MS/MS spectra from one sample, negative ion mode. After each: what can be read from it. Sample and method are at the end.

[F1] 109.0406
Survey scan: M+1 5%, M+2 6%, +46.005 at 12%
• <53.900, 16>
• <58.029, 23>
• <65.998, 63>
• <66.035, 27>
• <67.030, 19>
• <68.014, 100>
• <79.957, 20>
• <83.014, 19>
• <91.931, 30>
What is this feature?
Ion C5H5N2O-, likely [M-H]- of C5H6N2O; structure open. Confidence 0.96. Retention time: 25.9 min. Collision energy 77.
Annotated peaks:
  m/z 65.998 C3NO- (loss of C2H5N)
  m/z 66.035 C4H4N- (loss of HNCO)
  m/z 67.030 C3H3N2- (loss of C2H2O)
  m/z 68.014 C3H2NO- (loss of C2H3N)
Structure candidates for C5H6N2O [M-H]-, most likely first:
  2-methyl-1H-pyrimidin-6-one, Cc1nccc(=O)[nH]1, p=0.05
  2-amino-1H-pyridin-4-one, Nc1cc(=O)cc[nH]1, p=0.05
  none of these, p=0.90

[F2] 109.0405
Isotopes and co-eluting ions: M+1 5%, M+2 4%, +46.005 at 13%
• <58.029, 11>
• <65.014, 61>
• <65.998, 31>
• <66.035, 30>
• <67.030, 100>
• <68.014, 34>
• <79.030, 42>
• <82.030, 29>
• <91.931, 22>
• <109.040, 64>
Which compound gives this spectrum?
Ion C5H5N2O-, likely [M-H]- of C5H6N2O; structure open. Confidence 0.96. Retention time: 26.0 min. Collision energy 77.
Annotated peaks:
  m/z 65.014 C3HN2- (loss of C2H4O)
  m/z 65.998 C3NO- (loss of C2H5N)
  m/z 66.035 C4H4N- (loss of HNCO)
  m/z 67.030 C3H3N2- (loss of C2H2O)
  m/z 68.014 C3H2NO- (loss of C2H3N)
  m/z 79.030 C4H3N2- (loss of CH2O)
  m/z 82.030 C4H4NO- (loss of HCN)
  m/z 109.040 C5H5N2O- precursor
Structure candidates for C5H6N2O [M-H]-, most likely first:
  N-[(Z)-2-cyanoethenyl]acetamide, CC(=O)NC=CC#N, p=0.43
  N-(1-cyanoethenyl)acetamide, C=C(C#N)NC(C)=O, p=0.08
  1-acetylaziridine-2-carbonitrile, CC(=O)N1CC1C#N, p=0.04
  2-(2,5-dihydro-1,2-oxazol-3-yl)acetonitrile, N#CCC1=CCON1, p=0.03
  none of these, p=0.42

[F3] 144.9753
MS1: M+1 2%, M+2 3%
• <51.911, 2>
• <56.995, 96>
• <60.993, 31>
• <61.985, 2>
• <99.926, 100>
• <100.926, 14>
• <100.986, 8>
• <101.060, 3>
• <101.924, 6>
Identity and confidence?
No confident match or formula. Retention time: 26.1 min. Collision energy 77.

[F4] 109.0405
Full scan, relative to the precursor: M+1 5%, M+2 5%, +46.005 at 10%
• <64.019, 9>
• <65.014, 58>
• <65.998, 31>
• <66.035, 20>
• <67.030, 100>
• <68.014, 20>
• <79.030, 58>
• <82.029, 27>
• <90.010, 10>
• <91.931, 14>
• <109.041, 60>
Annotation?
Ion C5H5N2O-, likely [M-H]- of C5H6N2O; structure open. Confidence 0.96. Retention time: 26.3 min. Collision energy 77.
Annotated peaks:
  m/z 64.019 C4H2N- (loss of CH3NO)
  m/z 65.014 C3HN2- (loss of C2H4O)
  m/z 65.998 C3NO- (loss of C2H5N)
  m/z 66.035 C4H4N- (loss of HNCO)
  m/z 67.030 C3H3N2- (loss of C2H2O)
  m/z 68.014 C3H2NO- (loss of C2H3N)
  m/z 79.030 C4H3N2- (loss of CH2O)
  m/z 82.029 C4H4NO- (loss of HCN)
  m/z 109.041 C5H5N2O- precursor
Structure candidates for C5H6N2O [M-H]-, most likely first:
  N-[(Z)-2-cyanoethenyl]acetamide, CC(=O)NC=CC#N, p=0.43
  N-(1-cyanoethenyl)acetamide, C=C(C#N)NC(C)=O, p=0.08
  1-acetylaziridine-2-carbonitrile, CC(=O)N1CC1C#N, p=0.04
  2-(2,5-dihydro-1,2-oxazol-3-yl)acetonitrile, N#CCC1=CCON1, p=0.03
  none of these, p=0.42

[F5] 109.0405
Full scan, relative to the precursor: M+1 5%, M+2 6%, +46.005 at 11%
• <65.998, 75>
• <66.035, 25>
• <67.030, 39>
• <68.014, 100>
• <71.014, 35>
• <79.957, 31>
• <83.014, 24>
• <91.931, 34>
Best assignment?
Ion C5H5N2O-, likely [M-H]- of C5H6N2O; structure open. Confidence 0.97. Retention time: 26.4 min. Collision energy 77.
Annotated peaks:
  m/z 65.998 C3NO- (loss of C2H5N)
  m/z 66.035 C4H4N- (loss of HNCO)
  m/z 67.030 C3H3N2- (loss of C2H2O)
  m/z 68.014 C3H2NO- (loss of C2H3N)
Structure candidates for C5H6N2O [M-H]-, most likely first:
  2-methyl-1H-pyrimidin-6-one, Cc1nccc(=O)[nH]1, p=0.05
  2-amino-1H-pyridin-4-one, Nc1cc(=O)cc[nH]1, p=0.05
  none of these, p=0.90

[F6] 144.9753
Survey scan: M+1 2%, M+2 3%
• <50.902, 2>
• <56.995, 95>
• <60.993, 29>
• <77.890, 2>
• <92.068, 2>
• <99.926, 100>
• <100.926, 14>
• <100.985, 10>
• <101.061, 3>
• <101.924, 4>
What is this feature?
Unknown. Retention time: 26.5 min. Collision energy 77.

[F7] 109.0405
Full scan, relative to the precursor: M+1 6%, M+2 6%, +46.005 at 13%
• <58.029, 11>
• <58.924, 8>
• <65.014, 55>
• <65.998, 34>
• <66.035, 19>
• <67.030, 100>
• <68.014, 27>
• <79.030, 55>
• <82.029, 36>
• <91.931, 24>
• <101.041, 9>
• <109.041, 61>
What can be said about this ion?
Ion C5H5N2O-, likely [M-H]- of C5H6N2O; structure open. Confidence 0.96. Retention time: 26.7 min. Collision energy 77.
Annotated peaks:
  m/z 65.014 C3HN2- (loss of C2H4O)
  m/z 65.998 C3NO- (loss of C2H5N)
  m/z 66.035 C4H4N- (loss of HNCO)
  m/z 67.030 C3H3N2- (loss of C2H2O)
  m/z 68.014 C3H2NO- (loss of C2H3N)
  m/z 79.030 C4H3N2- (loss of CH2O)
  m/z 82.029 C4H4NO- (loss of HCN)
  m/z 109.041 C5H5N2O- precursor
Structure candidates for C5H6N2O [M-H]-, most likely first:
  N-[(Z)-2-cyanoethenyl]acetamide, CC(=O)NC=CC#N, p=0.43
  N-(1-cyanoethenyl)acetamide, C=C(C#N)NC(C)=O, p=0.08
  1-acetylaziridine-2-carbonitrile, CC(=O)N1CC1C#N, p=0.04
  2-(2,5-dihydro-1,2-oxazol-3-yl)acetonitrile, N#CCC1=CCON1, p=0.03
  none of these, p=0.42

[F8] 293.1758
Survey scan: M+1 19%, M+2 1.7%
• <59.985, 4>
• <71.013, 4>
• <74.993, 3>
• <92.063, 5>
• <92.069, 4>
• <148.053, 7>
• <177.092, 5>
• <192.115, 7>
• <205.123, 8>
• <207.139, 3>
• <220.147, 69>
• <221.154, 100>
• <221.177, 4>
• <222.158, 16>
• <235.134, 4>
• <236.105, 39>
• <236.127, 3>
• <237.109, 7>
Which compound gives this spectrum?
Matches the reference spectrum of 3-(3,5-Di-tert-butyl-1-hydroxy-4-oxocyclohexa-2,5-dien-1-yl)propanoic acid. Formula C17H26O4, ion [M-H]-, structure CC(C)(C)C1=CC(O)(CCC(=O)O)C=C(C(C)(C)C)C1=O. No standard was run, so an isomer is possible. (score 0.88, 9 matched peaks). Retention time: 27.0 min. Collision energy 77.
Annotated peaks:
  m/z 177.092 C11H13O2- (loss of C6H12O2)
  m/z 205.123 C13H17O2- (loss of C4H8O2)
  m/z 220.147 C14H20O2-•
  m/z 221.154 C14H21O2- (loss of C3H4O2)
  m/z 236.105 C13H16O4-•

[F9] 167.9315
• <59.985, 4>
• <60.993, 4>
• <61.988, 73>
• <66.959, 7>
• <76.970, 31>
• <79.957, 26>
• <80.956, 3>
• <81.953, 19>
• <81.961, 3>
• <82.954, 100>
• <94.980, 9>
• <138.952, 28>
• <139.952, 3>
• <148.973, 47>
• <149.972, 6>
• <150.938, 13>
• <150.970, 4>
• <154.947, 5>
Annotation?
Unassigned. Retention time: 27.1 min. Collision energy 77.

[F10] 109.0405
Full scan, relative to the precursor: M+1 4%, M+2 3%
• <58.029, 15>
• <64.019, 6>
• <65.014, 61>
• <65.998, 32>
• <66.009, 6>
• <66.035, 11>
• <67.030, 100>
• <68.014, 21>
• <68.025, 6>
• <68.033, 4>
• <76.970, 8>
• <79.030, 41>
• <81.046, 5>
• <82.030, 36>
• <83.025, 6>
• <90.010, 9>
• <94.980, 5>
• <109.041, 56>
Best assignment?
Ion C5H5N2O-, likely [M-H]- of C5H6N2O; structure open. Confidence 0.96. Retention time: 27.1 min. Collision energy 77.
Annotated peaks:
  m/z 64.019 C4H2N- (loss of CH3NO)
  m/z 65.014 C3HN2- (loss of C2H4O)
  m/z 65.998 C3NO- (loss of C2H5N)
  m/z 66.035 C4H4N- (loss of HNCO)
  m/z 67.030 C3H3N2- (loss of C2H2O)
  m/z 68.014 C3H2NO- (loss of C2H3N)
  m/z 79.030 C4H3N2- (loss of CH2O)
  m/z 81.046 C4H5N2- (loss of CO)
  m/z 82.030 C4H4NO- (loss of HCN)
  m/z 83.025 C3H3N2O- (loss of C2H2)
  m/z 109.041 C5H5N2O- precursor
Structure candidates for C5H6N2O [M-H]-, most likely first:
  N-[(Z)-2-cyanoethenyl]acetamide, CC(=O)NC=CC#N, p=0.29
  N-(1-cyanoethenyl)acetamide, C=C(C#N)NC(C)=O, p=0.08
  1-acetylaziridine-2-carbonitrile, CC(=O)N1CC1C#N, p=0.04
  2-(2,5-dihydro-1,2-oxazol-3-yl)acetonitrile, N#CCC1=CCON1, p=0.03
  none of these, p=0.56

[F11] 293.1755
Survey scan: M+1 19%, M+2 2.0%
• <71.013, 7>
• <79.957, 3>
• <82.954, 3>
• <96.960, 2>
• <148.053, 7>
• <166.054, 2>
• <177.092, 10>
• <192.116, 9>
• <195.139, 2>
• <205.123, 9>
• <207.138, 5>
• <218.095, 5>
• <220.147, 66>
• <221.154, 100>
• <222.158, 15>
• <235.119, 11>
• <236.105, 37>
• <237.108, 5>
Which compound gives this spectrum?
Ion C17H25O4-, likely [M-H]- of C17H26O4; structure open. Confidence 0.94. Retention time: 27.2 min. Collision energy 77.
Annotated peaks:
  m/z 71.013 C3H3O2-
  m/z 177.092 C11H13O2- (loss of C6H12O2)
  m/z 205.123 C13H17O2- (loss of C4H8O2)
  m/z 207.138 C13H19O2- (loss of C4H6O2)
  m/z 220.147 C14H20O2-•
  m/z 221.154 C14H21O2- (loss of C3H4O2)
  m/z 236.105 C13H16O4-•
Structure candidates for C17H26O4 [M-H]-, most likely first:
  CC(C)(C)C1=CC(O)(CCC(=O)O)C=C(C(C)(C)C)C1=O, p=0.33
  2-(3,5-ditert-butyl-4-hydroxyphenoxy)propanoic acid, CC(Oc1cc(C(C)(C)C)c(O)c(C(C)(C)C)c1)C(=O)O, p=0.10
  none of these, p=0.57

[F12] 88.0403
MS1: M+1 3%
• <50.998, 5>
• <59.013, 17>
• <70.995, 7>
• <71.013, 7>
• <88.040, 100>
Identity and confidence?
Ion C3H6NO2-, likely [M-H]- of C3H7NO2; structure open. Confidence 0.96. Retention time: 27.2 min. Collision energy 77.
Annotated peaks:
  m/z 59.013 C2H3O2- (loss of CH3N)
  m/z 71.013 C3H3O2- (loss of NH3)
  m/z 88.040 C3H6NO2- precursor
Structure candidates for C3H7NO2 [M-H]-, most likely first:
  beta-Alanine, NCCC(=O)O, p=0.43
  Alanine, CC(N)C(=O)O, p=0.05
  none of these, p=0.52

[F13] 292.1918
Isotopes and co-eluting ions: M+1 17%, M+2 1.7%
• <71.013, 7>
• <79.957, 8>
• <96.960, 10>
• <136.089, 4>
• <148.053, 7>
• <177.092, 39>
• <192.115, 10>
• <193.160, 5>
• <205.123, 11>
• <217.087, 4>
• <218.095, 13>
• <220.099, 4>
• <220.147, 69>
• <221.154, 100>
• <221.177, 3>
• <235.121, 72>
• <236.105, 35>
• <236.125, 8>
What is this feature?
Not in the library, but it fragments like 3-(3,5-Di-tert-butyl-1-hydroxy-4-oxocyclohexa-2,5-dien-1-yl)propanoic acid (CC(C)(C)C1=CC(O)(CCC(=O)O)C=C(C(C)(C)C)C1=O) offset by -0.9840 = +HN -O. (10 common, 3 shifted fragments) Ion C17H26NO3-, neutral C17H27NO3. Likely change: O replaced by NH (such as acid to amide). The scaffold is a hypothesis. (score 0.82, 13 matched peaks). Retention time: 27.3 min. Collision energy 77.
Annotated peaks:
  m/z 177.092 C11H13O2- (loss of C6H13NO)
  m/z 192.115 C12H16O2-•
  m/z 205.123 C13H17O2- (loss of C4H9NO)
  m/z 218.095 C13H14O3-•
  m/z 220.147 C14H20O2-•
  m/z 221.154 C14H21O2- (loss of C3H5NO)
  m/z 235.121 C13H17NO3-•

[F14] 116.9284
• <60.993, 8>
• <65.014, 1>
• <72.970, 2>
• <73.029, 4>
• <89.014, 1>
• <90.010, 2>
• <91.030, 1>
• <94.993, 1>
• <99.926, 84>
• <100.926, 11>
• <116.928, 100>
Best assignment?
Not annotated. Retention time: 27.3 min. Collision energy 77.

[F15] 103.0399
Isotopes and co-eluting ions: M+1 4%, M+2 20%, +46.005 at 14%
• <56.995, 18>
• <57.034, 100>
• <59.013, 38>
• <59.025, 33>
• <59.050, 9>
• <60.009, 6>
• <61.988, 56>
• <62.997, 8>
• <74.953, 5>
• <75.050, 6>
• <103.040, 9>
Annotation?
The ion is C4H7O3-. Confidence 1.00. Retention time: 27.3 min. Collision energy 77.
Annotated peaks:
  m/z 57.034 C3H5O- (loss of CH2O2)
  m/z 59.013 C2H3O2- (loss of C2H4O)
  m/z 59.050 C3H7O- (loss of CO2)
  m/z 103.040 C4H7O3- precursor

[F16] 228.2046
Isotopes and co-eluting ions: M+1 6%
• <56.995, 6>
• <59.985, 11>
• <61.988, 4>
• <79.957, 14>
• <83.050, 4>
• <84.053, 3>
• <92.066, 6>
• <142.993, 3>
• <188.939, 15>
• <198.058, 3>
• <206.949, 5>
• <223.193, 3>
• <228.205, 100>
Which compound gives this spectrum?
Unassigned. Retention time: 27.4 min. Collision energy 77.

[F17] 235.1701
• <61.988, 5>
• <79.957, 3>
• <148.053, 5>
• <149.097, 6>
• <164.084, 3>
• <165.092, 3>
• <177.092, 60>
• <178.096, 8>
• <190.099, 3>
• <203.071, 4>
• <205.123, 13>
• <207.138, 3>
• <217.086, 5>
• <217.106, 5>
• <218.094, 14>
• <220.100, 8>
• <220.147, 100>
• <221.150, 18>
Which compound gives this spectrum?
Ion C15H23O2-, likely [M-H]- of C15H24O2; structure open. Confidence 0.97. Retention time: 27.4 min. Collision energy 77.
Annotated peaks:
  m/z 149.097 C10H13O- (loss of C5H10O)
  m/z 177.092 C11H13O2- (loss of C4H10)
  m/z 205.123 C13H17O2- (loss of C2H6)
  m/z 220.147 C14H20O2-•
Structure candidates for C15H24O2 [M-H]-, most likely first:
  2,6-di-tert-butyl-4-methoxyphenol, COc1cc(C(C)(C)C)c(O)c(C(C)(C)C)c1, p=0.07
  2,5-Di-tert-butyl-4-methoxyphenol, COc1cc(C(C)(C)C)c(O)cc1C(C)(C)C, p=0.06
  2,3-dibutyl-4-methoxyphenol, CCCCc1c(O)ccc(OC)c1CCCC, p=0.04
  2,5-dibutyl-4-methoxyphenol, CCCCc1cc(OC)c(CCCC)cc1O, p=0.03
  none of these, p=0.80

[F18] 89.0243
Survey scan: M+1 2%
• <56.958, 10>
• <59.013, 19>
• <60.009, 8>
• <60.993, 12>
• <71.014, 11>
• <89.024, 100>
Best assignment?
Ion C3H5O3-, likely [M-H]- of C3H6O3; structure open. Confidence 0.91. Retention time: 27.5 min. Collision energy 77.
Annotated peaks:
  m/z 59.013 C2H3O2- (loss of CH2O)
  m/z 60.993 CHO3- (loss of C2H4)
  m/z 71.014 C3H3O2- (loss of H2O)
  m/z 89.024 C3H5O3- precursor
Structure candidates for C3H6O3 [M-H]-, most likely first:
  3-hydroxypropionic acid, O=C(O)CCO, p=0.34
  Glyceraldehyde, O=CC(O)CO, p=0.06
  oxetane-2,4-diol, OC1CC(O)O1, p=0.06
  none of these, p=0.54

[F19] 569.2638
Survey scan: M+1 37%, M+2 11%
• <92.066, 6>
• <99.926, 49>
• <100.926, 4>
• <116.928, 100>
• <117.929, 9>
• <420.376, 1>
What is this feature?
No confident match or formula. Retention time: 27.5 min. Collision energy 77.

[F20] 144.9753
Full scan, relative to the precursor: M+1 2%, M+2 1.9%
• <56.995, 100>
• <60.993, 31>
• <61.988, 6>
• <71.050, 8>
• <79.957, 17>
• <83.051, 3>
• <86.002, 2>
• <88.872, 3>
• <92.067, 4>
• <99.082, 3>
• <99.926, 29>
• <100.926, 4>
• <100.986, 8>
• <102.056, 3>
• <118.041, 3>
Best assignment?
Unknown. Retention time: 27.6 min. Collision energy 77.

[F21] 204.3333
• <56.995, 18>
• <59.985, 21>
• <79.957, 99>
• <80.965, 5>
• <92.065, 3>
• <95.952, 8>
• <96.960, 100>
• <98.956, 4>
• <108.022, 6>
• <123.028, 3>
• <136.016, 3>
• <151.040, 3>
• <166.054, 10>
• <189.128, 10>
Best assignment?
Unknown. Retention time: 27.7 min. Collision energy 77.

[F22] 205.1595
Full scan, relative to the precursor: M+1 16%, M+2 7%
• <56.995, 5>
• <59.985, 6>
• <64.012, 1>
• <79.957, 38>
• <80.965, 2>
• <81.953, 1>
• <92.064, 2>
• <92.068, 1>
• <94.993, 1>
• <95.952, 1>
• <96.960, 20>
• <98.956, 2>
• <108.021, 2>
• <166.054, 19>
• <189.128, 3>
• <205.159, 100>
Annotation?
Unassigned. Retention time: 27.7 min. Collision energy 77.

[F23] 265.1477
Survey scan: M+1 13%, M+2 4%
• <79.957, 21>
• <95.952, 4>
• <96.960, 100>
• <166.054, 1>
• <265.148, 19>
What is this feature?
Dodecyl sulfate, CCCCCCCCCCCCOS(=O)(=O)O or a close isomer (C12H26O4S, [M-H]-). Confidence 0.91. Retention time: 27.7 min. Collision energy 77.
Annotated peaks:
  m/z 96.960 HO4S- (loss of C12H24)
  m/z 265.148 C12H25O4S- precursor
Structure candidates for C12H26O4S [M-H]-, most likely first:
  Dodecyl sulfate, CCCCCCCCCCCCOS(=O)(=O)O, p=0.91
  none of these, p=0.09

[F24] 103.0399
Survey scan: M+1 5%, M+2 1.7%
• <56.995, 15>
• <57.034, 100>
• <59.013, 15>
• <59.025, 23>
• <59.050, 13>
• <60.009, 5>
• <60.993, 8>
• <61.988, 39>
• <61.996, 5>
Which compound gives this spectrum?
The ion is C4H7O3-. Confidence 1.00. Retention time: 27.7 min. Collision energy 77.
Annotated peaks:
  m/z 57.034 C3H5O- (loss of CH2O2)
  m/z 59.013 C2H3O2- (loss of C2H4O)
  m/z 59.050 C3H7O- (loss of CO2)
  m/z 60.993 CHO3- (loss of C3H6)

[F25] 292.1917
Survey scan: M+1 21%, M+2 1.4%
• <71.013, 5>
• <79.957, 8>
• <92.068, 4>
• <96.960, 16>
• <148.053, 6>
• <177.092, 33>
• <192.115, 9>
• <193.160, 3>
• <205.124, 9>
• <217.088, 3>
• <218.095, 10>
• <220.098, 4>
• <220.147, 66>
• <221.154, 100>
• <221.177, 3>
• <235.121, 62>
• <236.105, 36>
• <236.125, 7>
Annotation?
Ion C17H26NO3-, likely [M-H]- of C17H27NO3; structure open. Confidence 0.90. Retention time: 27.7 min. Collision energy 77.
Annotated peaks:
  m/z 71.013 C3H3O2-
  m/z 177.092 C11H13O2- (loss of C6H13NO)
  m/z 205.124 C13H17O2- (loss of C4H9NO)
  m/z 220.098 C12H14NO3- (loss of C5H12)
  m/z 220.147 C14H20O2-•
  m/z 221.154 C14H21O2- (loss of C3H5NO)
  m/z 235.121 C13H17NO3-•

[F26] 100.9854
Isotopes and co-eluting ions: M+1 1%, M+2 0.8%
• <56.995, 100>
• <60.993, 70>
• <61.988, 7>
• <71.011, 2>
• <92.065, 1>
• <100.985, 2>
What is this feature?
Unknown. Retention time: 27.7 min. Collision energy 77.

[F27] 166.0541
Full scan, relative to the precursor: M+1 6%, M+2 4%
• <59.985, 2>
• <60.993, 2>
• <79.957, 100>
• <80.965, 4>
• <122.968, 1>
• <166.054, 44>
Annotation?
Ion formula probably C5H12NO3S-. Confidence 0.83. Retention time: 27.9 min. Collision energy 77.
Annotated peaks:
  m/z 80.965 HO3S- (loss of C5H11N)
  m/z 166.054 C5H12NO3S- precursor

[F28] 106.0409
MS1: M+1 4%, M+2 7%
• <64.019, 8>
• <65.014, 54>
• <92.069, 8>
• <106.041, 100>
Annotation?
Ion C5H4N3-, likely [M-H]- of C5H5N3; structure open. Confidence 0.96. Retention time: 27.9 min. Collision energy 77.
Annotated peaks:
  m/z 64.019 C4H2N- (loss of CH2N2)
  m/z 65.014 C3HN2- (loss of C2H3N)
  m/z 106.041 C5H4N3- precursor

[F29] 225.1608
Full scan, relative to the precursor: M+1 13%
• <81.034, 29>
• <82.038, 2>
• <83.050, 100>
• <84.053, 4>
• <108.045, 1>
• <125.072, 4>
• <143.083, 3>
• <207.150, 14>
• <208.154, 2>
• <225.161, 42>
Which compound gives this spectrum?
Ion C12H21N2O2-, likely [M-H]- of C12H22N2O2; structure open. Confidence 0.99. Retention time: 27.9 min. Collision energy 77.
Annotated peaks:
  m/z 81.034 C5H5O- (loss of C7H16N2O)
  m/z 83.050 C5H7O- (loss of C7H14N2O)
  m/z 125.072 C6H9N2O- (loss of C6H12O)
  m/z 207.150 C12H19N2O- (loss of H2O)
  m/z 225.161 C12H21N2O2- precursor

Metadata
Organism listed for the study: Mus musculus
Instrument: Thermo Q Exactive Orbitrap
Preparation in this study: Stool homogenized in 50% acetonitrile, extracted with cold methanol containing labelled internal standards; 10 uL injected on HILIC (ZIC-pHILIC) LC-MS, Q Exactive Orbitrap, full scan with polarity switching, 85-1275 m/z; IDEOM processing.
Sample: chromatography: HILIC; Merck SeQuant ZIC-pHILIC (150 x 2.1mm,5um); material: Feces
Project: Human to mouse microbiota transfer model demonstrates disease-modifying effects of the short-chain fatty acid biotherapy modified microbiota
